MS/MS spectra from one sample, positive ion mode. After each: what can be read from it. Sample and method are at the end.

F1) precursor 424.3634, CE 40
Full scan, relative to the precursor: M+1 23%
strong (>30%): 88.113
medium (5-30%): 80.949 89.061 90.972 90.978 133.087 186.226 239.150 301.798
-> Composition C22H50NO6+; not identified further. Likely class: Organooxygen compounds. It comes off at 393 s.
Fragment ions: 239.150 = C10H23O6+ loss of C12H27N

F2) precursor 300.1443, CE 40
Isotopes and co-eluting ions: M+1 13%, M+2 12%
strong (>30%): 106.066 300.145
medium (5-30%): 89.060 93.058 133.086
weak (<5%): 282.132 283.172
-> Formula C14H21NO6 ([M+H]+), rings plus double bonds: 5. No structure assigned. It comes off at 386 s.
Fragment ions: 300.145 = precursor | 106.066 = C7H8N+ loss of C7H14O6 | 93.058 = C6H7N+• | 89.060 = C4H9O2+

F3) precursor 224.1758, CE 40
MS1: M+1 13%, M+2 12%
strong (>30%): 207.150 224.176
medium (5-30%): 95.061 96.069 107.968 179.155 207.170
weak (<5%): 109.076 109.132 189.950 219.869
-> Composition C12H22N3O+; not identified further. It comes off at 383 s.
Fragment ions: 224.176 = precursor | 207.150 = C12H19N2O+ loss of NH3 | 179.155 = C11H19N2+ loss of CH3NO | 109.076 = C6H9N2+ loss of C6H13NO | 95.061 = C5H7N2+ loss of C7H15NO

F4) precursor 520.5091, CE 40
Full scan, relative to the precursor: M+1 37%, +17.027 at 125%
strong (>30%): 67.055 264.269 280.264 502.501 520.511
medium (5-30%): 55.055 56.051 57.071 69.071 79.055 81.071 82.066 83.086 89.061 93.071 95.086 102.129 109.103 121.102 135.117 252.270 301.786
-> Composition C34H66NO2+; not identified further. It comes off at 394 s.
Fragment ions: 520.511 = precursor | 502.501 = C34H64NO+ loss of H2O | 264.269 = C18H34N+ | 252.270 = C17H34N+ | 135.117 = C10H15+ | 121.102 = C9H13+ | 109.103 = C8H13+ | 102.129 = C6H16N+ | 95.086 = C7H11+ | 93.071 = C7H9+ | 83.086 = C6H11+ | 82.066 = C5H8N+ | 81.071 = C6H9+ | 79.055 = C6H7+ | 69.071 = C5H9+ | 67.055 = C5H7+ | 57.071 = C4H9+ | 56.051 = C3H6N+ | 55.055 = C4H7+

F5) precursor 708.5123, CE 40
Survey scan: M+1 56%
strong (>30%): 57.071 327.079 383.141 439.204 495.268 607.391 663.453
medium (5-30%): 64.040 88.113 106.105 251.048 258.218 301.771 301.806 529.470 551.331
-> Unknown. It comes off at 380 s.

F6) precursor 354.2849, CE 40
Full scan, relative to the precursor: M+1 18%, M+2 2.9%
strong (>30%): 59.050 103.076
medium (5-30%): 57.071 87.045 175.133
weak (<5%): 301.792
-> Ion C17H40NO6+, likely [M+NH4]+ of C17H36O6; structure open. Likely class: Organooxygen compounds. It comes off at 387 s.
Candidates for C17H36O6 [M+NH4]+, with the chance of each: CCCCOCCOCCOCOCCOCCOCCCC, p=0.38 | not listed, p=0.62
Fragment ions: 103.076 = C5H11O2+ | 87.045 = C4H7O2+ | 59.050 = C3H7O+ | 57.071 = C4H9+

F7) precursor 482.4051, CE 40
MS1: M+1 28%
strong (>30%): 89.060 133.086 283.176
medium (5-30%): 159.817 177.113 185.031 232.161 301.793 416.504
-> Ion C25H56NO7+, likely [M+NH4]+ of C25H52O7; structure open. It comes off at 386 s.
Candidates for C25H52O7 [M+NH4]+, with the chance of each: CCCCCCCCCCCCCOCCOCCOCCOCCOCCOCCO, p=0.28 | CCCCCCCCCCCC(C)OCCOCCOCCOCCOCCOCCO (in silico), p=0.06 | not listed, p=0.66
Fragment ions: 283.176 = C12H27O7+ loss of C13H29N

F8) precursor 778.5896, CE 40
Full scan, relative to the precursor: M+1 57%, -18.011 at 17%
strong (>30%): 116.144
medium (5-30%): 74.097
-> Unassigned. It comes off at 384 s.

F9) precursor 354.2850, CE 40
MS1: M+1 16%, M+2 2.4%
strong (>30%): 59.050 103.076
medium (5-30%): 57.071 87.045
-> Ion C17H40NO6+, likely [M+NH4]+ of C17H36O6; structure open. It comes off at 391 s.
Candidates for C17H36O6 [M+NH4]+, with the chance of each: CCCCOCCOCCOCOCCOCCOCCCC, p=0.38 | not listed, p=0.62
Fragment ions: 103.076 = C5H11O2+ | 87.045 = C4H7O2+ | 59.050 = C3H7O+ | 57.071 = C4H9+

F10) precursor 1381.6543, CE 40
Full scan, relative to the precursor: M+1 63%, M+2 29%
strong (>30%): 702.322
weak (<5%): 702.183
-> Unknown. It comes off at 386 s.

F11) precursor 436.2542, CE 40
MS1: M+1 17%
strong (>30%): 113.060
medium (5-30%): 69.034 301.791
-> Ion C20H38NO9+, likely [M+NH4]+ of C20H34O9; structure open. It comes off at 382 s.
Candidates for C20H34O9 [M+NH4]+, with the chance of each: C=C(C)C(=O)OCCOCCOCCOCCOCCOCCOC(=O)C(=C)C, p=0.57 | not listed, p=0.43
Fragment ions: 113.060 = C6H9O2+ | 69.034 = C4H5O+

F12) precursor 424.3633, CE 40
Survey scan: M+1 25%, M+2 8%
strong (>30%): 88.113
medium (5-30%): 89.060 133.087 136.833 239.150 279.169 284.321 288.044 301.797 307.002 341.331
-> Composition C22H50NO6+; not identified further. It comes off at 379 s.
Fragment ions: 239.150 = C10H23O6+ loss of C12H27N

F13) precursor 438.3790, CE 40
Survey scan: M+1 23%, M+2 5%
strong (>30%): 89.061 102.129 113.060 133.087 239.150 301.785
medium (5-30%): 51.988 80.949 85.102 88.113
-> Composition C23H52NO6+; not identified further. It comes off at 380 s.
Fragment ions: 239.150 = C10H23O6+ loss of C13H29N | 113.060 = C6H9O2+ | 85.102 = C6H13+

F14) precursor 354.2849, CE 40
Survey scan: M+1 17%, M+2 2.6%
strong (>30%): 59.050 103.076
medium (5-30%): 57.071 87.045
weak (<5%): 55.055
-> Ion C17H40NO6+, likely [M+NH4]+ of C17H36O6; structure open. Likely class: Organooxygen compounds. It comes off at 383 s.
Candidates for C17H36O6 [M+NH4]+, with the chance of each: CCCCOCCOCCOCOCCOCCOCCCC, p=0.38 | not listed, p=0.62
Fragment ions: 103.076 = C5H11O2+ | 87.045 = C4H7O2+ | 59.050 = C3H7O+ | 57.071 = C4H9+ | 55.055 = C4H7+

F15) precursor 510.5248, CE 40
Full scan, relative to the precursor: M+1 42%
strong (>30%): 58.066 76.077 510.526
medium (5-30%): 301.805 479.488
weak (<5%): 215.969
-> Ion C33H68NO2+, likely [M+H]+ of C33H67NO2; structure open. Likely class: Fatty Acyls. It comes off at 386 s.
Fragment ions: 510.526 = precursor | 76.077 = C3H10NO+ | 58.066 = C3H8N+

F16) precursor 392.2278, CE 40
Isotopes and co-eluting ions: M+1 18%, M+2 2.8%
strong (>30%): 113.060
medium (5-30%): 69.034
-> Ion C18H34NO8+, likely [M+NH4]+ of C18H30O8; structure open. It comes off at 381 s.
Candidates for C18H30O8 [M+NH4]+, with the chance of each: C=C(C)C(=O)OCCOCCOCCOCCOCCOC(=O)C(=C)C, p=0.53 | not listed, p=0.47
Fragment ions: 113.060 = C6H9O2+ | 69.034 = C4H5O+

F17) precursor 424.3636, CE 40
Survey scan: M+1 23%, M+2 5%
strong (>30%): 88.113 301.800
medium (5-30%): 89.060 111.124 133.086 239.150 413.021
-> Composition C22H50NO6+; not identified further. It comes off at 388 s.
Fragment ions: 239.150 = C10H23O6+ loss of C12H27N

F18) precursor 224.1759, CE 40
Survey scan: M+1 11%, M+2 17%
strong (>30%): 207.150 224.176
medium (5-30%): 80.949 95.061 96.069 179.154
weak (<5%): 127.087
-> Composition C12H22N3O+; not identified further. It comes off at 392 s.
Fragment ions: 224.176 = precursor | 207.150 = C12H19N2O+ loss of NH3 | 127.087 = C6H11N2O+ loss of C6H11N | 95.061 = C5H7N2+ loss of C7H15NO

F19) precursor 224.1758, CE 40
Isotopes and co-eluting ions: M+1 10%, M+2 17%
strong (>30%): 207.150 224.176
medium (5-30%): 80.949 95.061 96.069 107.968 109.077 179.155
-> Composition C12H22N3O+; not identified further. It comes off at 387 s.
Fragment ions: 224.176 = precursor | 207.150 = C12H19N2O+ loss of NH3 | 179.155 = C11H19N2+ loss of CH3NO | 109.077 = C6H9N2+ loss of C6H13NO | 95.061 = C5H7N2+ loss of C7H15NO

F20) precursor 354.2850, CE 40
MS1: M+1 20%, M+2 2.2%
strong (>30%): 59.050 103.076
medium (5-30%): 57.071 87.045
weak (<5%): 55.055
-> Ion C17H40NO6+, likely [M+NH4]+ of C17H36O6; structure open. It comes off at 396 s.
Candidates for C17H36O6 [M+NH4]+, with the chance of each: CCCCOCCOCCOCOCCOCCOCCCC, p=0.38 | not listed, p=0.62
Fragment ions: 103.076 = C5H11O2+ | 87.045 = C4H7O2+ | 59.050 = C3H7O+ | 57.071 = C4H9+ | 55.055 = C4H7+

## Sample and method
MS platform: Thermo Q Exactive HF hybrid Orbitrap
Run details: run type: blank
Data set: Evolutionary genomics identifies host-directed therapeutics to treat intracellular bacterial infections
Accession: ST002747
